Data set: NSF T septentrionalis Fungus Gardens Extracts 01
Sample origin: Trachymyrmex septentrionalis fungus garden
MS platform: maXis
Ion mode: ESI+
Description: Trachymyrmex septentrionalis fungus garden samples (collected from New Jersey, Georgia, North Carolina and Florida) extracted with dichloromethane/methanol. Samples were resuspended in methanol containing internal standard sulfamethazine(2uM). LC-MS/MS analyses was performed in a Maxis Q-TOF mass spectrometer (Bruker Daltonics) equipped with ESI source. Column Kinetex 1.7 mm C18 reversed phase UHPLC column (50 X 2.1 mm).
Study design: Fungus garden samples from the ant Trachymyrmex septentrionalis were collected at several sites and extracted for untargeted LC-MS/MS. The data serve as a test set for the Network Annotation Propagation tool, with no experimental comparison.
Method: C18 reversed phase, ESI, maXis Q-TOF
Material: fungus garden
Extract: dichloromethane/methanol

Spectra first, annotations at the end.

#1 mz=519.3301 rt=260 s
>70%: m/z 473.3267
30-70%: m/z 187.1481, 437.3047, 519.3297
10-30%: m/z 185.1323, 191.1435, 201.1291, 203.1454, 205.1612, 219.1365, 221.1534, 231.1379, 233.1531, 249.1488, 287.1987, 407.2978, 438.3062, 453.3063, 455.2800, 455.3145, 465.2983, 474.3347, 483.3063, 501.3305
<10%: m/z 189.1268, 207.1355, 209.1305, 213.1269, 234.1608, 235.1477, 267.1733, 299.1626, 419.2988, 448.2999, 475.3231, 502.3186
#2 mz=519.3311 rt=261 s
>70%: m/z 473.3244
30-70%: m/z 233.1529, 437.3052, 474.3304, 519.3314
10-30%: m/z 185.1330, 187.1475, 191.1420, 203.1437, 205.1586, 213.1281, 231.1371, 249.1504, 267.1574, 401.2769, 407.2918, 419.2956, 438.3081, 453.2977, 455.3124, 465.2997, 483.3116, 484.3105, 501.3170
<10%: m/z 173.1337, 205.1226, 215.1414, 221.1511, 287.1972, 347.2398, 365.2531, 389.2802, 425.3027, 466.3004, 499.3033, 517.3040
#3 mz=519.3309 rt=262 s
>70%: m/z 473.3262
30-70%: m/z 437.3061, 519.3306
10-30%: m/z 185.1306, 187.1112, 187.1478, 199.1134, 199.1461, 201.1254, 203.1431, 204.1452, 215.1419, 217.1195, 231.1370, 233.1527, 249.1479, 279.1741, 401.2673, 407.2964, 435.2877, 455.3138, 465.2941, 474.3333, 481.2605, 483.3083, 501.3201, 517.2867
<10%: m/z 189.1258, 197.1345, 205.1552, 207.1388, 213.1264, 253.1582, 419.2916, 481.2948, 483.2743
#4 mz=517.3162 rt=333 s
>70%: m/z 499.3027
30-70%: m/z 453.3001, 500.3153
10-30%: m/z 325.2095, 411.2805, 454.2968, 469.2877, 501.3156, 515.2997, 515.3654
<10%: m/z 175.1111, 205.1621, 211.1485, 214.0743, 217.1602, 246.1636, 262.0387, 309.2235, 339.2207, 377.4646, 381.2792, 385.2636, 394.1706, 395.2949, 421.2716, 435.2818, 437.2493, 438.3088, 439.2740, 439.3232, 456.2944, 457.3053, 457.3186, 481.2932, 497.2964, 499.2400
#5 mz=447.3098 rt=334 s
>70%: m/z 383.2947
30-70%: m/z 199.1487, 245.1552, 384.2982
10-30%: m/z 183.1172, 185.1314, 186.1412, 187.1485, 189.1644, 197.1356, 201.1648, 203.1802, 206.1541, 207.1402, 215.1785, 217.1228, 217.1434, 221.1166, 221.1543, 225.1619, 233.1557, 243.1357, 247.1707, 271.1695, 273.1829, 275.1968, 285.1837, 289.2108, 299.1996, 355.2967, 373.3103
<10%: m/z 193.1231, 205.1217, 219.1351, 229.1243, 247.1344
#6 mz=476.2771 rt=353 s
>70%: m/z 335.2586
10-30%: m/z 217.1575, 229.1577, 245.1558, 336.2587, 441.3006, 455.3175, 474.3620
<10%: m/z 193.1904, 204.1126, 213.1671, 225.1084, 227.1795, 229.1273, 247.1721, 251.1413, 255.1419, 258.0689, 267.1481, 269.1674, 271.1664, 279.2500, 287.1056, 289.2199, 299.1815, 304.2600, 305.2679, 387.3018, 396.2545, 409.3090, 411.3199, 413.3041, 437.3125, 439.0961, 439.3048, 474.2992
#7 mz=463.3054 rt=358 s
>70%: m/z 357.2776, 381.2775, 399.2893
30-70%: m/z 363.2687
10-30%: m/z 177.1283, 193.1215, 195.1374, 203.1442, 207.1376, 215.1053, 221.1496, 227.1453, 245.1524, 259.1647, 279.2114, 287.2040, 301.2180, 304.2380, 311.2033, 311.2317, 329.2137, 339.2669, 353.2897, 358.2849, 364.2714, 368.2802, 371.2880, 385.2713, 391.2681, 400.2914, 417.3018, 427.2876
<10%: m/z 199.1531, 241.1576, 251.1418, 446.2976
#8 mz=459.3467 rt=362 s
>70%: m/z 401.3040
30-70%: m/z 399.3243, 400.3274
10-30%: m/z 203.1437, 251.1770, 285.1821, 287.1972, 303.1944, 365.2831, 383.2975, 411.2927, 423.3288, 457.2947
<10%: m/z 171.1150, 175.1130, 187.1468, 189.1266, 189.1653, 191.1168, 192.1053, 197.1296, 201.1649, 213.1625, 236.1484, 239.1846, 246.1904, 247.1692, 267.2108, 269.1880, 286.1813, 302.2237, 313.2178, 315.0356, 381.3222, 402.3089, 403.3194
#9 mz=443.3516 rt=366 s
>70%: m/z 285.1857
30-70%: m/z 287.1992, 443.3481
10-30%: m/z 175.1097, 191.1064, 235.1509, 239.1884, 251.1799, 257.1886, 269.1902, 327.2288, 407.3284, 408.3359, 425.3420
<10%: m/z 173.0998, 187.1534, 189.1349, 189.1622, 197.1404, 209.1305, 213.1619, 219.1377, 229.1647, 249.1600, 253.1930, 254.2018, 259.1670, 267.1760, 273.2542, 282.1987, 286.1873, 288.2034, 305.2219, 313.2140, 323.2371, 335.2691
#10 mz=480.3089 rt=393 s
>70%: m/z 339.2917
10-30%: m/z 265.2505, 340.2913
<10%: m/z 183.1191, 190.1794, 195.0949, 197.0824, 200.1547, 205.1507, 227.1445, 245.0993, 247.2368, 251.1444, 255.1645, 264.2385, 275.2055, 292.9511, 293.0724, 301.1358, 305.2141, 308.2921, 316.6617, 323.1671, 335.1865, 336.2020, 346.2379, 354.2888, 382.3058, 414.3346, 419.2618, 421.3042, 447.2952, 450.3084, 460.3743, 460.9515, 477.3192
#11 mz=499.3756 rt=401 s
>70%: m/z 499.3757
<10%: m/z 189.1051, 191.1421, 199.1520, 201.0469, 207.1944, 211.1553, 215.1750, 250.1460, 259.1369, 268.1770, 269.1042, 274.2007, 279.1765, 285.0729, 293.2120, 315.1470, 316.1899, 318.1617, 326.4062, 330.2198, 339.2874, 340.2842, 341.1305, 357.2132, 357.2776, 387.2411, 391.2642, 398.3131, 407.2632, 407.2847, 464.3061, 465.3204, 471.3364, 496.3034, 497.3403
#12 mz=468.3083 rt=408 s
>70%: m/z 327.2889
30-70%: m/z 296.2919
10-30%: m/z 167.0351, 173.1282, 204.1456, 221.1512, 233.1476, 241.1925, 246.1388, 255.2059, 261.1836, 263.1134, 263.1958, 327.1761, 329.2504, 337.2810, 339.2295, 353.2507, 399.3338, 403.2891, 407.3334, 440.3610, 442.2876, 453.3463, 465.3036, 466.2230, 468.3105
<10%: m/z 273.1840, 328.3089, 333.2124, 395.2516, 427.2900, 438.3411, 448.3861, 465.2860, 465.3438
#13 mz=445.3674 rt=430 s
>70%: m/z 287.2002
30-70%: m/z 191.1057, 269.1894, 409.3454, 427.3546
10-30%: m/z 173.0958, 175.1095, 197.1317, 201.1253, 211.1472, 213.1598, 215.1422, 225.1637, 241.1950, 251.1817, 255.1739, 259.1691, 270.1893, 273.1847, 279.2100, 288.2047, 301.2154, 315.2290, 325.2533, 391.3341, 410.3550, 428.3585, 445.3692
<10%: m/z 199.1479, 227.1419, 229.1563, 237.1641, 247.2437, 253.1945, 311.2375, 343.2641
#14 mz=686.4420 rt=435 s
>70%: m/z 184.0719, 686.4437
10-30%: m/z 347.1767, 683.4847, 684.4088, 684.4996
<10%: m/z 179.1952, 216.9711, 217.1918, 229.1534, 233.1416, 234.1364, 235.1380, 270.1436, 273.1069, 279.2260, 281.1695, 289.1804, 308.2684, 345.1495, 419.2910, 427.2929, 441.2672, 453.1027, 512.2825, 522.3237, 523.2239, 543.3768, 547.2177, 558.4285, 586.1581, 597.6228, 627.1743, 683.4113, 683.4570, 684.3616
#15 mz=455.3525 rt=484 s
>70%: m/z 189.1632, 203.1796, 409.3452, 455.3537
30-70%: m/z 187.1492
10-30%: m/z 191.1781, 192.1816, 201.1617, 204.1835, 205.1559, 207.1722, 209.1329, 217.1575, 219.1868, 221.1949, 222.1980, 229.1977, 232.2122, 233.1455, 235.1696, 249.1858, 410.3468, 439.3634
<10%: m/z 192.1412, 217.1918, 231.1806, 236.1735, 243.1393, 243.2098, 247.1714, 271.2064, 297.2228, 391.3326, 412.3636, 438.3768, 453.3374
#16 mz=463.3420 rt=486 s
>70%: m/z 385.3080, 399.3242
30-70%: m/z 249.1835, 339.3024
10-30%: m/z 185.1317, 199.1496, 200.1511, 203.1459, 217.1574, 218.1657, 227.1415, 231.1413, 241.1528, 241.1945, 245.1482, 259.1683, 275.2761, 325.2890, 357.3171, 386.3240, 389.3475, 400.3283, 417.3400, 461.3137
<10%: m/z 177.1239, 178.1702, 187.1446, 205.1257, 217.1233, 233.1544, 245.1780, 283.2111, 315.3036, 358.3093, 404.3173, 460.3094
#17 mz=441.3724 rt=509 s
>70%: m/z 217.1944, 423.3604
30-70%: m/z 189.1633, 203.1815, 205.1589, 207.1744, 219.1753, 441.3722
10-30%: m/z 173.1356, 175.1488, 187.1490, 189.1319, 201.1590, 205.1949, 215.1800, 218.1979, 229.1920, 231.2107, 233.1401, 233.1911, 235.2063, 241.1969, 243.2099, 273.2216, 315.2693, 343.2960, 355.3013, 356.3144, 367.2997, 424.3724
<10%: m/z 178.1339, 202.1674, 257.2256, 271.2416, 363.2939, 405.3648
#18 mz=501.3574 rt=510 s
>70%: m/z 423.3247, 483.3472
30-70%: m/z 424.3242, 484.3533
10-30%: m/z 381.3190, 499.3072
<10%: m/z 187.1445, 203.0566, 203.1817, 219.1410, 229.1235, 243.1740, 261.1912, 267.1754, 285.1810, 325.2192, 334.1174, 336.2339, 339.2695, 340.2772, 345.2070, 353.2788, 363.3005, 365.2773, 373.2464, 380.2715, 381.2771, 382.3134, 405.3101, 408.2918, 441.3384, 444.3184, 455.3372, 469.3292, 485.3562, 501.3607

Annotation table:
1 (519.3301): Ion C30H47O7+, likely [M+H]+ of C30H46O7; structure open. (p = 0.96)
2 (519.3311): Ion C30H47O7+, likely [M+H]+ of C30H46O7; structure open.
3 (519.3309): Ion C30H47O7+, likely [M+H]+ of C30H46O7; structure open.
4 (517.3162): The ion is C30H45O7+.
5 (447.3098): The ion is C27H43O5+.
6 (476.2771): Lipid: LPE 18:3 (C23H42NO7P, [M+H]+).
7 (463.3054): The ion is C27H43O6+. (p = 0.94)
8 (459.3467): The ion is C29H47O4+.
Ranked candidates for C29H46O4 [M+H]+: Tigogenin acetate, CC(=O)OC1CCC2(C)C(CCC3C2CCC2(C)C3CC3OC4(CCC(C)CO4)C(C)C32)C1 0.08; CC(=O)OC1CCC2(C)C3=C(CCC2C1(C)C)C1(C)CCC(C(C)CCC(=O)O)C1(C)CC3 0.07; not listed 0.85
9 (443.3516): The ion is C29H47O3+. Class: Steroids and steroid derivatives. (p = 0.99)
10 (480.3089): [M+H]+ of LPE 18:1, C23H46NO7P (rule-based lipid annotation).
11 (499.3756): No annotation.
12 (468.3083): Fragments are those of a lysophosphatidylethanolamine. Mass fits LPE 17:0, C22H46NO7P, as [M+H]+.
13 (445.3674): The ion is C29H49O3+. Class: Steroids and steroid derivatives. (p = 1.00)
14 (686.4420): Unknown.
15 (455.3525): The ion is C30H47O3+.
Ranked candidates: Hederagenin, CC1(C)CCC2(C(=O)O)CCC3(C)C(=CCC4C5(C)CCC(O)C(C)(CO)C5CCC43C)C2C1 as [M+H-H2O]+ 0.09; Corosolic acid, CC1CCC2(C(=O)O)CCC3(C)C(=CCC4C5(C)CC(O)C(O)C(C)(C)C5CCC43C)C2C1C as [M+H-H2O]+ 0.08; Pomolic acid, CC1CCC2(C(=O)O)CCC3(C)C(=CCC4C5(C)CCC(O)C(C)(C)C5CCC43C)C2C1(C)O as [M+H-H2O]+ 0.04; C=C(C)C1CCC2(C(=O)O)CCC3(C)C(=CCC4C5(C)CCC(O)C(C)(C)C5CCC43C)C12 as [M+H]+ 0.04; not listed 0.75
16 (463.3420): The ion is C28H47O5+.
17 (441.3724): The ion is C30H49O2+. (p = 1.00)
18 (501.3574): Ion C31H49O5+, likely [M+H]+ of C31H48O5; structure open. (p = 0.93)
